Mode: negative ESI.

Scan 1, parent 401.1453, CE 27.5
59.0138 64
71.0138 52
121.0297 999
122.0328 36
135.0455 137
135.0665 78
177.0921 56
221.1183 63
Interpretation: Ion C18H25O10-, likely [M-H]- of C18H26O10; structure open. Class: Fatty Acyls.
Chance of each structure for C18H26O10 [M-H]-: CC(O)(COC1OC(COC(=O)c2ccccc2)C(O)C(O)C1O)C(O)CO (in silico): 0.19 | something else: 0.81
Fragment ions: 221.1183 = C13H17O3- | 177.0921 = C11H13O2- | 135.0665 = C5H11O4- | 135.0455 = C8H7O2- | 121.0297 = C7H5O2- | 71.0138 = C3H3O2- | 59.0138 = C2H3O2-

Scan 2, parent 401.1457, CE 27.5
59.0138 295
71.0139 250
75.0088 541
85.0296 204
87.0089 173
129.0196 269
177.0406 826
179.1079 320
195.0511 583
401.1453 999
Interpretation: Ion C18H25O10-, likely [M-H]- of C18H26O10; structure open.
Fragment ions: 401.1453 = precursor | 195.0511 = C6H11O7- | 179.1079 = C11H15O2- | 177.0406 = C6H9O6- | 129.0196 = C5H5O4- | 87.0089 = C3H3O3- | 85.0296 = C4H5O2- | 75.0088 = C2H3O3- | 71.0139 = C3H3O2- | 59.0138 = C2H3O2-

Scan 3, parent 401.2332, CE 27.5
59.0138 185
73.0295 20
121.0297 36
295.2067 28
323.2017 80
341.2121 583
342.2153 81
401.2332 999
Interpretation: The ion is C24H33O5-.
Fragment ions: 401.2332 = precursor | 341.2121 = C22H29O3- (loss of C2H4O2) | 323.2017 = C22H27O2- (loss of C2H6O3) | 295.2067 = C21H27O- | 121.0297 = C7H5O2- | 59.0138 = C2H3O2-
